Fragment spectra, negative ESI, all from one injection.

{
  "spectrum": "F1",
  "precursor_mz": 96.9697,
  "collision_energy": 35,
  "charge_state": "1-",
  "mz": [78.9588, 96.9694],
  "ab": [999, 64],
  "ion": ["O3P- loss of H2O", "H2O4P- (precursor)"]
}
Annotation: The ion is H2O4P-. May be an in-source fragment. Observed at 12.6 min.

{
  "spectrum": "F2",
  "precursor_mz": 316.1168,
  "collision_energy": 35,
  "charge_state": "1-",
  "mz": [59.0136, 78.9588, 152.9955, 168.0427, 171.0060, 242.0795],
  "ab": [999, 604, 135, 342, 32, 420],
  "ion": ["C2H3O2-", "O3P- metaphosphate", "C3H6O5P- glycerophosphate minus water", "C4H11NO4P-", "", "C7H17NO6P- (piece *[N+](C)(C)CCOP(=O)([O-])OCC(O)CO)"]
}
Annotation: [M+CH3COO]- of C8H20NO6P: Glycero-3-phosphocholine, C[N+](C)(C)CCOP(=O)([O-])OCC(O)CO. Likely class: Glycerophospholipids. Observed at 11.8 min.
Candidates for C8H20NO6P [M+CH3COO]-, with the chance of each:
Glycero-3-phosphocholine, C[N+](C)(C)CCOP(=O)([O-])OCC(O)CO: 0.99
other: 0.01

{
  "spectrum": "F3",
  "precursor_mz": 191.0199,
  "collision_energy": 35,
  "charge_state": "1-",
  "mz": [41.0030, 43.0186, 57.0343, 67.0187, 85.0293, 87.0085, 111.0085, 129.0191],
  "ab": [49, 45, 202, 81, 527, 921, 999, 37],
  "ion": ["C2HO-", "C2H3O-", "C3H5O-", "C4H3O-", "C4H5O2-", "C3H3O3-", "C5H3O3- loss of CH4O4", "C5H5O4- loss of CH2O3"]
}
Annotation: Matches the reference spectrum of Citric acid. Formula C6H8O7, ion [M-H]-, structure O=C(O)CC(O)(CC(=O)O)C(=O)O. Observed at 12.4 min.

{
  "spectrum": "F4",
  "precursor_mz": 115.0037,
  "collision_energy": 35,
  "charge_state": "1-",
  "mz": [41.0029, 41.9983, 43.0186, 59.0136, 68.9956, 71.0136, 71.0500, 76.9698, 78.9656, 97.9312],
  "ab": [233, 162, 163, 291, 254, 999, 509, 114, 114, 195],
  "ion": ["C2HO- loss of C2H2O3", "", "C2H3O- loss of C2O3", "C2H3O2- loss of C2O2", "", "C3H3O2- loss of CO2", "", "", "", ""]
}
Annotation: The ion is C4H3O4-. Observed at 12.1 min.

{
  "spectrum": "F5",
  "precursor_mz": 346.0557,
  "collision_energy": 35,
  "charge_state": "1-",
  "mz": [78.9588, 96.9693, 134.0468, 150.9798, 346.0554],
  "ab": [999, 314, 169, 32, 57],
  "ion": ["O3P-", "H2O4P-", "C5H4N5-", "C3H4O5P-", "C10H13N5O7P- (precursor)"]
}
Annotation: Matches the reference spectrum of adenosine 5'-monophosphate. Formula C10H14N5O7P, ion [M-H]-, structure C1(O)C(O)C(COP(=O)(O)O)OC1n1cnc2c(N)ncnc21. Could also be 2'-Deoxyguanosine 5'-monophosphate (Nc1nc(=O)c2ncn(C3CC(O)C(COP(=O)(O)O)O3)c2[nH]1). Class: Nucleosides, nucleotides, and analogues / Purine nucleotides. Observed at 12.3 min.

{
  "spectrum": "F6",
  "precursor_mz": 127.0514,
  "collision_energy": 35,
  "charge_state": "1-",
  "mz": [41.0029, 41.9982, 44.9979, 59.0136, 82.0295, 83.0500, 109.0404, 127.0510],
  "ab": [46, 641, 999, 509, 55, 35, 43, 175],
  "ion": ["C2HO- loss of C3H6N2O", "CNO- loss of C4H7NO", "CHO2- loss of C4H6N2", "C2H3O2- loss of C3H4N2", "C4H4NO- loss of CH3NO", "", "C5H5N2O- loss of H2O", "C5H7N2O2- (precursor)"]
}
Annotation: The ion is C5H7N2O2-. Observed at 11.8 min.

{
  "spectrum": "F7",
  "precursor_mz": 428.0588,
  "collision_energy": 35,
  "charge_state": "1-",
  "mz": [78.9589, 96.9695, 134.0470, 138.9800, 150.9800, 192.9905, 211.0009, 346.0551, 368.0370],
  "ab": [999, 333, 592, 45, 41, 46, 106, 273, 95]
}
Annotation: Unknown. Observed at 12.2 min.

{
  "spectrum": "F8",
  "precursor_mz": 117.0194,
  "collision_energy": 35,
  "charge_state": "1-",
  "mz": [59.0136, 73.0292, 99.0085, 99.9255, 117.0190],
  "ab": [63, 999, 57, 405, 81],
  "ion": ["C2H3O2- loss of C2H2O2", "C3H5O2- loss of CO2", "C4H3O3- loss of H2O", "", "C4H5O4- (precursor)"]
}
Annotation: The ion is C4H5O4-. Observed at 12.2 min.

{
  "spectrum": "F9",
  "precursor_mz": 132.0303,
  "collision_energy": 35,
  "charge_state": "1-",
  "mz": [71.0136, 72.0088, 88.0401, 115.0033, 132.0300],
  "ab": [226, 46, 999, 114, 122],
  "ion": ["C3H3O2- loss of CH3NO2", "C2H2NO2- loss of C2H4O2", "C3H6NO2- loss of CO2", "C4H3O4- loss of NH3", "C4H6NO4- (precursor)"]
}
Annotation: [M-H]- of C4H7NO4: Aspartic acid, NC(CC(=O)O)C(=O)O. Likely class: Carboxylic acids and derivatives. Observed at 12.6 min.
Candidates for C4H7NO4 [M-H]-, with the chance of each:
Aspartic acid, NC(CC(=O)O)C(=O)O: 0.97
other: 0.03

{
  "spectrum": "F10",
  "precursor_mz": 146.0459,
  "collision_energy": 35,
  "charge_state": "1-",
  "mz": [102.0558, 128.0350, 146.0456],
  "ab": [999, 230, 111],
  "ion": ["C4H8NO2- loss of CO2", "C5H6NO3- loss of H2O", "C5H8NO4- (precursor)"]
}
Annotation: The ion is C5H8NO4-. Likely class: Carboxylic acids and derivatives. Observed at 12.4 min.

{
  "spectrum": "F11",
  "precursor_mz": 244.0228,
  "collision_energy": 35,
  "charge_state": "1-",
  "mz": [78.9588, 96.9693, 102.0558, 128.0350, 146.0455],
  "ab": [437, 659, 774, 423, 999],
  "ion": ["O3P-", "H2O4P-", "C4H8NO2-", "C5H6NO3-", "C5H8NO4- loss of H3PO4"]
}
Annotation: Ion formula probably C5H11NO8P-. Likely class: Carboxylic acids and derivatives. Observed at 12.4 min.

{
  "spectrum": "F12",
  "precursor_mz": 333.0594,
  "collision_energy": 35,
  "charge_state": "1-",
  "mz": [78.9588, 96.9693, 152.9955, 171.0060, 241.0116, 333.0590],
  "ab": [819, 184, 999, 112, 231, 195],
  "ion": ["O3P-", "H2O4P-", "C3H6O5P-", "C3H8O6P-", "C6H10O8P- loss of C3H8O3", "C9H18O11P- (precursor)"]
}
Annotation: Ion C9H18O11P-, likely [M-H]- of C9H19O11P; structure open. Observed at 12.7 min.
Candidates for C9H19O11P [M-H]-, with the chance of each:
Glycerylphosphoinositol, O=P(O)(OCC(O)CO)OC1C(O)C(O)C(O)C(O)C1O: 0.38
O=P(O)(OCC(O)CO)OC1OC(CO)C(O)C(O)C1O: 0.05
O=P(O)(OC(CO)CO)OC1C(O)C(O)C(O)C(O)C1O (in silico): 0.03
other: 0.54

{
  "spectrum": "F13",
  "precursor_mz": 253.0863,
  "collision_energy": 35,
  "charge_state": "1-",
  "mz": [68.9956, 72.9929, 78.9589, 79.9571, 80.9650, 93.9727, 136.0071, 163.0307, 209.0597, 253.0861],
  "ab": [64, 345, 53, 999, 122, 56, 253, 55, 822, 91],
  "ion": ["", "C2HO3-", "", "", "HO3S-", "", "C3H6NO3S-", "", "C6H13N2O4S- loss of C2H4O", "C8H17N2O5S- (precursor)"]
}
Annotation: Ion C8H17N2O5S-, likely [M-H]- of C8H18N2O5S; structure open. Likely class: Diazinanes. Observed at 12.0 min.
Candidates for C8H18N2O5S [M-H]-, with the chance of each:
O=S(=O)(O)CCN1CC[N+]([O-])(CCO)CC1 (in silico): 0.13
other: 0.87

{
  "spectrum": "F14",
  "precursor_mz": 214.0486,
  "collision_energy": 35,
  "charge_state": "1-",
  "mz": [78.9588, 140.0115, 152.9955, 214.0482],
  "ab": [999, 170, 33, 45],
  "ion": ["O3P-", "C2H7NO4P- loss of C3H6O2", "", "C5H13NO6P- (precursor)"]
}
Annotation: The ion is C5H13NO6P-. Likely class: Glycerophospholipids. Observed at 12.0 min.

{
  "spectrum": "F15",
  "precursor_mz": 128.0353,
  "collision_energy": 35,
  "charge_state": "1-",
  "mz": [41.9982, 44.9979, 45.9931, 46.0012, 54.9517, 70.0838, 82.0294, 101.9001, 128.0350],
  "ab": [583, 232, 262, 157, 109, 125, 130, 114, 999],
  "ion": ["CNO- loss of C4H6O2", "CHO2- loss of C4H5NO", "", "", "", "", "C4H4NO- loss of CH2O2", "", "C5H6NO3- (precursor)"]
}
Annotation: The ion is C5H6NO3-. Observed at 11.8 min.

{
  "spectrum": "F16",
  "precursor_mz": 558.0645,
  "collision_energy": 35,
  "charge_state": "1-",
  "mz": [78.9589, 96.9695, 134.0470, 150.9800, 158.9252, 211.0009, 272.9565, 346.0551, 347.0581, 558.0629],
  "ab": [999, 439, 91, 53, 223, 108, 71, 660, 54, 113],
  "ion": ["O3P-", "H2O4P-", "C5H4N5-", "C3H4O5P-", "", "C5H8O7P-", "C5H7O9P2-", "C10H13N5O7P-", "", "C15H22N5O14P2- (precursor)"]
}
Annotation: [M-H]-, C15H23N5O14P2, Nc1ncnc2c1ncn2C1OC(COP(=O)(O)OP(=O)(O)OCC2OC(O)C(O)C2O)C(O)C1O, Adenosine 5'-diphosphoribose [level 2] Alternative with the same formula: Nc1ncnc2c1ncn2C1OC(COP(=O)(O)OP(=O)(O)OCC(O)C(O)C(O)C=O)C(O)C1O. Observed at 12.7 min.

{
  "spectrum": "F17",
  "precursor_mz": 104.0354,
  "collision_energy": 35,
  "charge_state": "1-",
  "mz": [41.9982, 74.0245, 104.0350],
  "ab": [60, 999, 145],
  "ion": ["CNO- loss of C2H6O2", "C2H4NO2- loss of CH2O", "C3H6NO3- (precursor)"]
}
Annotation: The ion is C3H6NO3-. Likely class: Carboxylic acids and derivatives. Observed at 12.0 min.

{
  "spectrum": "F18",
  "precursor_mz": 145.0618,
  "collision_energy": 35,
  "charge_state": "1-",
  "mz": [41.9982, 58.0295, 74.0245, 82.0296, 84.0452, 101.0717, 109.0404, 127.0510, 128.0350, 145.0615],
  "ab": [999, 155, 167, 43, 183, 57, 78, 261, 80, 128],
  "ion": ["CNO-", "C2H4NO- loss of C3H5NO2", "C2H4NO2- glycinate", "C4H4NO- loss of CH5NO2", "C4H6NO- loss of CH3NO2", "C4H9N2O- loss of CO2", "C5H5N2O- loss of 2 H2O", "C5H7N2O2- loss of H2O", "C5H6NO3- loss of NH3", "C5H9N2O3- (precursor)"]
}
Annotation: Glutamine, C5H10N2O3, [M-H]-, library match (level 2). SMILES N=C(O)CCC(N)C(=O)O. (Organic acids and derivatives > Carboxylic acids and derivatives). Observed at 11.9 min.

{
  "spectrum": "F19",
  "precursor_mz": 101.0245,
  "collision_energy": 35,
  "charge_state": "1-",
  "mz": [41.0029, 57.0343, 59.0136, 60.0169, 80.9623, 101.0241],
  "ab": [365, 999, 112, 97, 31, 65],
  "ion": ["C2HO- loss of C2H4O2", "C3H5O- loss of CO2", "C2H3O2- loss of C2H2O", "", "", "C4H5O3- (precursor)"]
}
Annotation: The ion is C4H5O3-. Observed at 12.3 min.

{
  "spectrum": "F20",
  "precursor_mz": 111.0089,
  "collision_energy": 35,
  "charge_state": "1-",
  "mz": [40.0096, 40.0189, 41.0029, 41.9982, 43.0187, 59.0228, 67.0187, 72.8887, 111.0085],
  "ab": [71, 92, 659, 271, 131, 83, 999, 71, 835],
  "ion": ["", "", "C2HO- loss of C3H2O2", "", "", "", "C4H3O- loss of CO2", "", "C5H3O3- (precursor)"]
}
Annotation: The ion is C5H3O3-. May be an in-source fragment. Observed at 12.7 min.

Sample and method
Source: Homo sapiens
MS platform: Thermo Orbitrap Fusion Lumos Tribrid
Preparation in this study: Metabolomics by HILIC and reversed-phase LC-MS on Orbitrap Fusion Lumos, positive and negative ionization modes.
Treatment: untreated control
Method: HILIC negative mode
Health: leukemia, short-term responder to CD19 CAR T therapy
Material: CAR-T cells
Sample: outcome: Short term responders
Project: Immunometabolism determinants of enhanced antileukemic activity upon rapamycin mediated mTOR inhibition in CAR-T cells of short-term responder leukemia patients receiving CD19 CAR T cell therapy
